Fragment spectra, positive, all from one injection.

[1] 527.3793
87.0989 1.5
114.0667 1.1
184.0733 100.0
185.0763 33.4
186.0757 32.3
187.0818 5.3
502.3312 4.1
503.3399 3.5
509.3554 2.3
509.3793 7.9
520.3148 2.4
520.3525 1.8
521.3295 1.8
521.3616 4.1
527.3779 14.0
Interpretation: No annotation. It comes off at 163 s.

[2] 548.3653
86.0949 2.6
104.1060 37.2 C5H14NO+
124.9974 0.8
184.0728 79.3
185.0757 1.5
258.1110 2.7
361.2784 0.9
365.3040 1.5
471.2785 0.9
526.3306 16.8
530.3628 20.1 C28H53NO6P+
544.3409 74.3
548.3725 100.0 precursor
Interpretation: LPC 20:2, C28H54NO7P, [M+H]+; lysophosphatidylcholine by its class-specific fragments. It comes off at 173 s.

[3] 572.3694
86.0964 0.9
104.1066 23.9 C5H14NO+
184.0737 42.5
185.0784 0.5
258.1075 1.0
389.3045 1.1
495.2892 0.6
534.3929 1.2
552.4033 3.8
554.3647 17.9
570.5958 0.5
572.3743 100.0 precursor
Interpretation: Level 3: LPC 22:4 | C30H54NO7P | [M+H]+. It comes off at 167 s.

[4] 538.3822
86.0954 1.4
104.1059 17.4 C5H14NO+
184.0728 43.0
258.1092 1.7
337.2727 2.9
443.2558 1.5
502.3293 25.8
520.3401 100.0
538.3893 11.9 precursor
Interpretation: Fragments are those of a lysophosphatidylcholine. Mass fits LPC 19:0, C27H56NO7P, as [M+H]+. The spectrum gives chain length, not branching or attachment site. It comes off at 172 s.

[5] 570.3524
86.0947 2.2
104.1066 31.5 C5H14NO+
184.0738 100.0
258.1118 1.5
506.3646 2.5
524.3768 11.0
552.3505 22.7
Interpretation: Fragments are those of a lysophosphatidylcholine. Mass fits LPC 22:5, C30H52NO7P, as [M+H]+. The chain is known only by its carbons and double bonds. It comes off at 166 s.

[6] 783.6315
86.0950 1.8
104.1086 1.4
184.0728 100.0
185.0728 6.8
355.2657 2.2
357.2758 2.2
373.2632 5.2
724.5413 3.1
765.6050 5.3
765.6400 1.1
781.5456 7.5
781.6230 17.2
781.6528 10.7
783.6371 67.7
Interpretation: [M+H]+ of SM 40:3;O2, C45H87N2O6P (rule-based lipid annotation). Sum composition; the individual chains are not resolved. It comes off at 159 s.

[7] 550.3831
86.0956 1.1
104.1059 28.1 C5H14NO+
105.1090 0.8
184.0725 54.6
185.0755 1.6
186.0762 1.5
258.1083 2.1
367.3184 1.9
473.2916 0.8
530.3562 7.9
532.3739 21.3 C28H55NO6P+
548.3721 41.9
548.6764 0.7
550.3869 100.0 precursor
Interpretation: Lipid: LPC 20:1 (C28H56NO7P, [M+H]+). The chain is known only by its carbons and double bonds. It comes off at 168 s.

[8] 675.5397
114.0628 1.3
124.9970 1.8
184.0720 100.0 C5H15NO4P+
657.5367 4.1 C37H74N2O5P+
675.5356 15.0 precursor
Interpretation: Ion C37H76N2O6P+, likely [M+H]+ of C37H75N2O6P; structure open. It comes off at 165 s.

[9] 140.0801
67.0288 1.1
68.0474 3.2
81.0450 100.0 C4H5N2+
94.0328 2.1
95.0602 35.4 C5H7N2+
96.0703 9.1
123.0552 14.5 C6H7N2O+
Interpretation: Composition C6H10N3O+; not identified further. It comes off at 159 s.

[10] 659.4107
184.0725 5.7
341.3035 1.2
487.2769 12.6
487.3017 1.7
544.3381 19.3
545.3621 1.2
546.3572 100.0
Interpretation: No annotation. It comes off at 162 s.

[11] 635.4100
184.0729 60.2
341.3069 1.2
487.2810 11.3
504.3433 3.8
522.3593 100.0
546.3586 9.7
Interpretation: Not annotated. It comes off at 162 s.

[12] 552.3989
86.0950 1.7
104.1061 27.8 C5H14NO+
125.0000 1.1
184.0734 100.0
185.0777 2.6
186.0768 1.1
258.1078 1.9
475.3210 1.2
526.3311 21.5
534.3921 13.8 C28H57NO6P+
544.3431 76.8
552.4068 85.6
Interpretation: Lipid: LPC 20:0 (C28H58NO7P, [M+H]+). Branching and the place of the chain on the backbone are not determined. It comes off at 167 s.

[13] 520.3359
86.0955 2.5 C5H12N+
104.1079 44.6 C5H14NO+
124.9986 0.9
184.0782 83.1
258.1102 2.4
337.2736 2.7 C21H37O3+
443.2555 1.3 C23H40O6P+
502.3290 27.4 C26H49NO6P+
520.3411 100.0 precursor
Interpretation: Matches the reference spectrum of LPC 18:2: C26H50NO7P, ion [M+H]+. It comes off at 172 s.

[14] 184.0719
45.0342 2.4 C2H5O+
57.0325 5.4
60.0829 16.7
71.0733 36.2
86.0975 73.1 C5H12N+
98.9832 100.0 H4O4P+
125.0001 52.1 C2H6O4P+
166.0647 18.5
Interpretation: [M+H]+ of Phosphocholine (C5H14NO4P); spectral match. C[N+](C)(C)CCOP(=O)([O-])O May be an in-source fragment of scan 8. It comes off at 167 s.

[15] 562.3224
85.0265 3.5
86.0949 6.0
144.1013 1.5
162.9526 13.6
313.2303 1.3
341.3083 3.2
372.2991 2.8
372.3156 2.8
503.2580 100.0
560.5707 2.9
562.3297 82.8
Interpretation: Unknown. It comes off at 162 s.

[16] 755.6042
184.0745 100.0 C12H10NO+
185.0754 5.8
185.0888 2.3
186.0840 4.7
336.0471 7.9
665.4482 4.4
706.4152 11.4
706.4637 4.6
706.5880 54.6
706.6171 21.6
755.6055 54.2 precursor
Interpretation: [M+H]+ of SM 38:3;O2, C43H83N2O6P (rule-based lipid annotation). It comes off at 158 s.

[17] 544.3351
86.0950 2.1
104.1063 37.6 C5H14NO+
124.9995 0.8
184.0733 74.0
258.1108 2.0
361.2738 0.8
485.2630 1.1
526.3317 21.8 C28H49NO6P+
544.3424 100.0 precursor
Interpretation: Level 3: LPC 20:4 | C28H50NO7P | [M+H]+. It comes off at 173 s.

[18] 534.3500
86.0958 2.5
104.1050 30.5 C5H14NO+
118.1206 4.2 C6H16NO+
162.9557 8.7
184.0715 100.0 C5H15NO4P+
196.0696 6.9
198.0899 17.0
313.2825 2.9
351.2978 1.0
459.2638 6.5
460.2568 3.5
475.2468 2.4
475.2713 4.8
516.3415 29.9 C27H51NO6P+
518.3342 6.2
519.3173 3.7
Interpretation: Level 3: LPC 19:2 | C27H52NO7P | [M+H]+. It comes off at 171 s.

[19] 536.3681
86.0952 1.3
104.1059 7.6 C5H14NO+
184.0731 100.0
258.1077 1.0
281.0508 3.0
339.2929 1.7
415.0361 1.1
504.3438 13.6 C26H51NO6P+
518.3611 3.7
522.3550 37.0 C26H53NO7P+
536.3742 14.0
Interpretation: Level 3: LPC 19:1 | C27H54NO7P | [M+H]+. It comes off at 168 s.

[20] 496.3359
86.0955 2.8
104.1063 44.3 C5H14NO+
184.0763 100.0 C12H10NO+
258.1100 2.5
313.2742 4.1
419.2566 1.6
478.3296 25.2 C24H49NO6P+
496.3397 73.3 precursor
Interpretation: Composition C24H51NO7P+; not identified further. Possibly formed in the source. It comes off at 174 s.

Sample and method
Preparation in this study: UPLC-QTOF-MS of vinegar, positive mode.
Study design: Metabolites in vinegar were profiled by UPLC-QTOF-MS.
Run type: pooled QC
Method: positive mode UPLC-QTOF
Data set: Analysis of metabolites in vinegar using UPLC-Qtof-MS
Repository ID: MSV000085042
